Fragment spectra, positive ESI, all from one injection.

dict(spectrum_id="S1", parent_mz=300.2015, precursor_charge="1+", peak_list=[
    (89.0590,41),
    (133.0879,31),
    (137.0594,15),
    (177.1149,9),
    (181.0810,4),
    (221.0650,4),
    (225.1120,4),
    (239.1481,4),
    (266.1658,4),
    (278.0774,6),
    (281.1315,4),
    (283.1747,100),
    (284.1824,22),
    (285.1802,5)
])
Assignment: Composition C12H30NO7+; not identified further. Class: Organooxygen compounds. Estimated probability 1.00. RT = 1.7 min

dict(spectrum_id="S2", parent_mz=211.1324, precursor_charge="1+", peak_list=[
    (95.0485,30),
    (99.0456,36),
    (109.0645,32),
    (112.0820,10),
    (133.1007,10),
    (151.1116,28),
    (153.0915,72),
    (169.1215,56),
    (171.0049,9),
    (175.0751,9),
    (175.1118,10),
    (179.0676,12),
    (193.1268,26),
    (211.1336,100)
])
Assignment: Composition C12H19O3+; not identified further. Estimated probability 0.94. RT = 2.0 min.
Structure candidates for C12H18O3 [M+H]+, most likely first: 15% 3-[(E)-oct-1-enyl]oxolane-2,5-dione, CCCCCCC=CC1CC(=O)OC1=O | 4% Dihydro-3-(2-octenyl)-2,5-furandione, CCCCCC=CCC1CC(=O)OC1=O | 4% 3-octylideneoxolane-2,5-dione, CCCCCCCC=C1CC(=O)OC1=O | 77% something else

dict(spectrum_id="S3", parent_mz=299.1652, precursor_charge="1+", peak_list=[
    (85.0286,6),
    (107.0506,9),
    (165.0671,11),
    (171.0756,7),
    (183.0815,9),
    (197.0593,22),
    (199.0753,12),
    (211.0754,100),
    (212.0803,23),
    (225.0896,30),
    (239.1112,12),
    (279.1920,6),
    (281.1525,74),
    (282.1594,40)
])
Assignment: Fragments: 281.1525 C19H21O2+, 225.0896 C15H13O2+, 211.0754 C14H11O2+, 199.0753 C13H11O2+, 197.0593 C13H9O2+, 85.0286 C4H5O2+. C19H23O3+; most likely C19H22O3 as [M+H]+. No structure assigned. Estimated probability 0.93. RT = 3.5 min.
Structure candidates for C19H22O3 [M+H]+, most likely first: 10% Acerogenin B, Oc1ccc2cc1Oc1ccc(cc1)CCCCC(O)CC2 | 7% Oc1ccc2cc1-c1cc(ccc1O)CCC(O)CCCC2 | 6% acerogenin A, Oc1ccc2cc1Oc1ccc(cc1)CCC(O)CCCC2 | 77% something else

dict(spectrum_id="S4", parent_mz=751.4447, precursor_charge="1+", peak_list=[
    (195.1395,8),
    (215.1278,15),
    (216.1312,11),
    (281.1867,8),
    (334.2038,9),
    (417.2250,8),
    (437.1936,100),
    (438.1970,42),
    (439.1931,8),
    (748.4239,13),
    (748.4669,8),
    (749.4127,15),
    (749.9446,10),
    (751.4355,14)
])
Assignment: Formula only (level 4): C43H55FN8O3, [M+H]+. RT = 5.0 min

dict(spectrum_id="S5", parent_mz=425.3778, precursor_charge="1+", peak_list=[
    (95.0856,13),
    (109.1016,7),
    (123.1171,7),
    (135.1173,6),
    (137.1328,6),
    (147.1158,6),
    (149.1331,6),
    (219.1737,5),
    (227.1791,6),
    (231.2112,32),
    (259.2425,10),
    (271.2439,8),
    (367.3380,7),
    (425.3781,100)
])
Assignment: Composition C30H49O+; not identified further. Estimated probability 1.00. RT = 8.7 min
